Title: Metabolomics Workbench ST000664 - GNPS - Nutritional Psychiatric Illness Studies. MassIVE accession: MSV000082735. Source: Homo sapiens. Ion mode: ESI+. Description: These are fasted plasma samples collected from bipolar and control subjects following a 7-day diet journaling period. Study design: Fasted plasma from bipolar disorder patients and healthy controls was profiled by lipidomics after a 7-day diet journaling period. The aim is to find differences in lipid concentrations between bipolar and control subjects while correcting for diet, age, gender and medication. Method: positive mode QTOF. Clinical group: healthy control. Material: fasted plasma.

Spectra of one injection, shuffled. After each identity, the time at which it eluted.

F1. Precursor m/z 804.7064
266.2846 : 4 C18H36N+
284.2958 : 6 C18H38NO+
504.5112 : 7 C34H66NO+
505.4232 : 12 C32H57O4+
507.4398 : 30 C32H59O4+
519.4352 : 6
522.5223 : 67 C34H68NO2+
533.4503 : 11
535.4749 : 4 C34H63O4+
540.5356 : 21 C34H70NO3+
545.4724 : 4
547.4711 : 9 C35H63O4+
561.4886 : 6 C36H65O4+
573.4915 : 8 C37H65O4+
587.5025 : 4 C38H67O4+
601.5150 : 13
786.7742 : 24
804.7012 : 100 precursor
Call: Level 4: C50H94NO6+. It comes off at 9.80 min.

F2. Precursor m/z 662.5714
121.1025 : 1
262.2522 : 1
265.2527 : 1
271.2399 : 3
289.2517 : 6 C20H33O+
335.2580 : 1
337.2745 : 19 C21H37O3+
339.2884 : 42 C21H39O3+
363.2894 : 26 C23H39O3+
365.3033 : 9 C23H41O3+
367.3197 : 1
485.3993 : 1
553.4980 : 1
626.5890 : 3
627.5325 : 73 C41H71O4+
644.5964 : 7
645.5435 : 42 C41H73O5+
662.5715 : 100 precursor
Call: Level 3: DG 38:4 | C41H72O5 | [M+NH4]+. It comes off at 7.95 min.

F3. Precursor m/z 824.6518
184.0738 : 21 C5H15NO4P+
652.6021 : 4 C44H78NO2+
766.5772 : 1
776.5911 : 9 C46H83NO6P+
777.5963 : 1
813.6826 : 27
814.6830 : 2
824.6510 : 100 precursor
Call: [M+H]+ of PC O-40:4, C48H90NO7P (rule-based lipid annotation). It comes off at 7.77 min.

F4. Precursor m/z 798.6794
184.0725 : 1
217.0193 : 3
250.2536 : 4
252.2692 : 2
264.2679 : 23 C18H34N+
282.2793 : 2
411.0474 : 5
588.6033 : 2
600.6074 : 12 C41H78NO+
602.6204 : 1
605.0665 : 1
618.6167 : 46 C41H80NO2+
636.6292 : 5 C41H82NO3+
739.5627 : 1
780.6697 : 100 C47H90NO7+
798.6719 : 58
Call: Formula C47H91NO8 ([M+H]+), rings plus double bonds: 3. No structure assigned. It comes off at 8.24 min.

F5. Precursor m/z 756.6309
184.0724 : 3
236.2383 : 15 C16H30N+
252.2710 : 1
254.2524 : 2
264.2706 : 15 C18H34N+
339.2926 : 1
546.5641 : 1
558.5574 : 15
560.5635 : 2
560.5811 : 2
576.5706 : 43 C38H74NO2+
594.5840 : 8 C38H76NO3+
605.5460 : 4
605.5785 : 1
615.5623 : 14
736.2558 : 1
738.6224 : 100 C44H84NO7+
739.5457 : 2
Call: C44H86NO8+; most likely C44H85NO8 as [M+H]+. No structure assigned. Class: Sphingolipids. (p = 0.99). It comes off at 7.46 min.

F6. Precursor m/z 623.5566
195.0354 : 3
236.2381 : 3
237.2408 : 3
255.2553 : 1
264.2667 : 2
265.2662 : 2
339.2886 : 10 C21H39O3+
341.3058 : 19 C21H41O3+
369.3531 : 1
371.0542 : 9
587.5864 : 1
604.5925 : 1
605.5506 : 100 C39H73O4+
605.6541 : 2
623.5573 : 16 precursor
Call: C39H75O5+; most likely C39H74O5 as [M+H]+. No structure assigned. Class: Glycerolipids. (p = 0.98). It comes off at 8.65 min.

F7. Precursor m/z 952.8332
287.2369 : 1 C20H31O+
313.2537 : 1 C22H33O+
339.2900 : 1 C21H39O3+
577.5183 : 3 C37H69O4+
603.5344 : 6 C39H71O4+
605.5464 : 6
625.5169 : 2 C41H69O4+
627.5350 : 1 C41H71O4+
629.5485 : 1 C41H73O4+
631.5644 : 9 C41H75O4+
651.5291 : 10
653.5476 : 15 C43H73O4+
655.5627 : 3 C43H75O4+
679.5640 : 3 C45H75O4+
758.5693 : 1
917.7903 : 1 C61H105O5+
935.7974 : 14
952.8295 : 100 precursor
Call: Composition C61H110NO6+; not identified further. Class: Glycerolipids. (p = 1.00). It comes off at 10.67 min.

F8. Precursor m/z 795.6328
184.0741 : 2
612.5671 : 13
736.5576 : 26 C41H80NNaO6P+
793.0794 : 1
795.6298 : 100 precursor
Call: C44H89N2NaO6P+; most likely C44H89N2O6P as [M+Na]+. No structure assigned. (p = 0.95). It comes off at 7.58 min.

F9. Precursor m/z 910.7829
262.2527 : 3 C18H32N+
264.2686 : 2 C18H34N+
287.2367 : 2 C20H31O+
563.5016 : 2 C36H67O4+
589.5159 : 23 C38H69O4+
591.5308 : 3
601.5120 : 1
611.5054 : 4 C40H67O4+
612.6046 : 5
613.5131 : 6
623.5033 : 6 C41H67O4+
625.5180 : 2 C41H69O4+
628.6006 : 2
630.6144 : 7 C46H78+•
828.7137 : 2 C52H94NO6+
892.8452 : 28
893.7565 : 7 C58H101O6+
910.7833 : 100 precursor
Call: [M+NH4]+ of TG 55:6, C58H100O6 (rule-based lipid annotation). It comes off at 10.35 min.

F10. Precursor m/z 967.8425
59.0632 : 4
598.4866 : 1
600.4975 : 2 C38H66NO4+
602.5242 : 1
603.5265 : 2
605.5457 : 2
625.5117 : 1
625.5365 : 1
627.5301 : 2 C36H71N2O6+
670.5737 : 2 C43H76NO4+
672.6054 : 1
882.7562 : 26 C56H100NO6+
885.7831 : 1
907.8053 : 1
909.7667 : 1
950.8209 : 4 C61H108NO6+
950.8840 : 1
967.8370 : 100 precursor
Call: Composition C61H111N2O6+; not identified further. This ion alone may not settle the call. (p = 0.93). It comes off at 10.63 min.

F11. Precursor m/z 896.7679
245.2269 : 4 C18H29+
261.2222 : 11 C18H29O+
263.2378 : 11 C18H31O+
317.2486 : 5 C21H33O2+
319.2639 : 4
337.2742 : 9 C21H37O3+
339.2900 : 6 C21H39O3+
525.4655 : 4 C36H61O2+
597.4838 : 65
599.4982 : 98
601.1063 : 8
601.5133 : 63
603.5297 : 5
617.5106 : 4 C39H69O5+
861.7297 : 19 C57H97O5+
879.7365 : 100
893.8899 : 8
896.7611 : 82
Call: Precursor ion composition C57H102NO6+; no structure assigned. It comes off at 10.10 min.

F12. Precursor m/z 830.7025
184.0740 : 10 C9H12O4+•
185.0761 : 2
264.2711 : 2 C18H34N+
265.2663 : 1
300.2941 : 1
632.6240 : 7 C46H80+•
649.6481 : 1
650.6370 : 21 C46H82O+•
668.6550 : 36 C42H86NO4+
772.5763 : 1
772.6161 : 2
772.6389 : 1
787.5500 : 1
812.6876 : 24
821.7153 : 1
822.7041 : 1
823.6761 : 3
830.6920 : 100
Call: C48H96NO9+; most likely C48H95NO9 as [M+H]+. No structure assigned. Class: Sphingolipids. (p = 0.91). It comes off at 8.25 min.

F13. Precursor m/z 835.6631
652.5984 : 14
776.5909 : 25 C44H84NNaO6P+
832.9899 : 1
835.6625 : 100 precursor
Call: Lipid SM 42:2;O2 (C47H93N2O6P, [M+Na]+); chains and positions are not fixed. (p = 0.95). It comes off at 7.89 min.

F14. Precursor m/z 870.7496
237.2218 : 3
245.2262 : 3
261.2211 : 4 C18H29O+
263.2372 : 9 C18H31O+
311.2584 : 4 C19H35O3+
319.2627 : 3
337.2738 : 6 C21H37O3+
571.4700 : 27 C37H63O4+
573.4832 : 100
575.4991 : 27
597.4855 : 8 C39H65O4+
599.4989 : 90
601.5146 : 13
617.5099 : 2
835.7137 : 11 C55H95O5+
853.7220 : 75
867.9584 : 7
870.7466 : 85 precursor
Call: Formula only (level 4): ion C55H100NO6+; adduct uncertain. It comes off at 10.03 min.

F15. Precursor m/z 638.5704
265.2521 : 3
339.2899 : 100 C21H39O3+
603.5337 : 77 C39H71O4+
621.5431 : 10 C39H73O5+
638.5694 : 27 precursor
Call: C39H76NO5+; most likely C39H72O5 as [M+NH4]+. No structure assigned. (p = 1.00). It comes off at 8.09 min.

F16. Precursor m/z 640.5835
265.2531 : 1
339.2896 : 12 C21H39O3+
341.3053 : 15 C21H41O3+
603.6119 : 1
605.5474 : 100 C39H73O4+
623.5573 : 4
640.5864 : 10 precursor
Call: C39H78NO5+; most likely C39H74O5 as [M+NH4]+. No structure assigned. (p = 1.00). It comes off at 8.66 min.

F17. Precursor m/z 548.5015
107.0503 : 18 C7H7O+
121.0653 : 2
149.0600 : 46 C9H9O2+
163.1115 : 7 C11H15O+
167.0703 : 24 C9H11O3+
205.1228 : 4 C13H17O2+
219.1754 : 4 C15H23O+
419.3514 : 93 C27H47O3+
475.4146 : 100 C31H55O3+
531.4766 : 14 C35H63O3+
548.5027 : 71 precursor
Call: Composition C35H66NO3+; not identified further. Class: Fatty Acyls. (p = 1.00). It comes off at 8.22 min.

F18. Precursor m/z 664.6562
252.2682 : 4 C17H34N+
264.2689 : 44 C18H34N+
278.2848 : 3
282.2786 : 7 C18H36NO+
292.2993 : 1
382.4020 : 1
616.6373 : 3
628.6339 : 11
646.6465 : 100 C43H84NO2+
664.6568 : 23 precursor
Call: Cer 18:1;O2/25:0, C43H85NO3, [M+H]+; ceramide by its class-specific fragments. Double-bond positions are not determined. It comes off at 9.17 min.

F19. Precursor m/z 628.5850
327.2898 : 16 C20H39O3+
341.3055 : 16 C21H41O3+
591.6521 : 1
593.5473 : 100 C38H73O4+
611.5596 : 4
628.5863 : 9 precursor
Call: C38H78NO5+; most likely C38H74O5 as [M+NH4]+. No structure assigned. Class: Glycerolipids. (p = 0.99). It comes off at 8.69 min.

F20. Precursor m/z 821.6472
184.0746 : 1
638.5829 : 15
762.5761 : 26 C43H82NNaO6P+
763.6000 : 3 C44H85NaO6P+
819.0155 : 1
821.6480 : 100 precursor
Call: C46H91N2NaO6P+; most likely C46H91N2O6P as [M+Na]+. No structure assigned. Class: Sphingolipids. (p = 0.99). It comes off at 7.59 min.

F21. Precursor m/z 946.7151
264.2707 : 15 C18H34N+
282.2875 : 5
586.5945 : 17 C40H76NO+
604.6000 : 80 C40H78NO2+
622.5940 : 3
622.6259 : 4
766.6462 : 13 C42H88NO10+
813.6711 : 3
814.7020 : 4
842.6629 : 2
886.6083 : 17
886.6421 : 28 C49H90O13+•
886.6800 : 9
888.6130 : 5
888.6978 : 4
928.6388 : 5
928.7034 : 100 C52H98NO12+
946.7124 : 57 precursor
Call: C52H100NO13+; most likely C52H99NO13 as [M+H]+. No structure assigned. Class: Sphingolipids. (p = 0.96). It comes off at 7.73 min.

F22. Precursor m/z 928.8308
265.2521 : 1
289.2510 : 1
339.2888 : 1
575.5009 : 1
577.5175 : 1
599.5021 : 2 C39H67O4+
601.5172 : 16 C39H69O4+
603.5314 : 13 C39H71O4+
605.5482 : 6 C39H73O4+
627.5336 : 9 C41H71O4+
629.5482 : 35 C41H73O4+
631.5638 : 19 C41H75O4+
655.5632 : 2 C43H75O4+
893.7945 : 1 C59H105O5+
910.8855 : 1
911.8031 : 11 C59H107O6+
925.8463 : 1
928.8291 : 100 precursor
Call: triacylglycerol; TG 56:4; C59H106O6; [M+NH4]+. It comes off at 10.75 min.

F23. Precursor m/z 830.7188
264.2715 : 2
531.4373 : 3
533.4583 : 11 C34H61O4+
535.4631 : 9 C33H61NO4+•
545.4666 : 2
548.5378 : 3 C36H70NO2+
559.4717 : 7 C36H63O4+
561.4821 : 2
571.4663 : 5
573.4861 : 17 C37H65O4+
575.4992 : 2
575.5255 : 2 C34H71O6+
601.5190 : 7 C39H69O4+
795.6888 : 1 C52H91O5+
812.7844 : 7
812.8136 : 3
813.6949 : 6 C52H93O6+
830.7184 : 100 precursor
Call: Composition C52H96NO6+; not identified further. Class: Glycerolipids. (p = 0.99). It comes off at 9.94 min.

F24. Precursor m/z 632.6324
252.2681 : 4 C17H34N+
264.2686 : 46 C18H34N+
282.2789 : 8 C18H36NO+
368.3871 : 2
602.6211 : 2 C41H80NO+
614.6196 : 11
630.6041 : 1
632.6298 : 100 precursor
Call: Composition C42H82NO2+; not identified further. Class: Sphingolipids. (p = 1.00). It comes off at 9.00 min.

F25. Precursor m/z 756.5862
184.0715 : 3
263.2384 : 1
322.3511 : 1
335.3386 : 2
337.2751 : 36 C21H37O3+
420.3224 : 19 C22H47NO4P+
460.2849 : 3 C23H43NO6P+
551.4863 : 1
591.4860 : 2
592.5010 : 1
615.5671 : 8
641.5786 : 1
698.6243 : 2
721.5696 : 1
738.5745 : 1
738.5908 : 2
738.6237 : 1
756.5839 : 100 precursor
Call: Precursor ion composition C43H83NO7P+; no structure assigned. It comes off at 7.97 min.

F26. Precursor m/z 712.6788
341.3044 : 9 C21H41O3+
411.3801 : 11
677.6423 : 100 C44H85O4+
695.6504 : 1
712.6759 : 11 precursor
Call: C44H90NO5+; most likely C44H86O5 as [M+NH4]+. No structure assigned. Class: Glycerolipids. (p = 1.00). It comes off at 9.83 min.
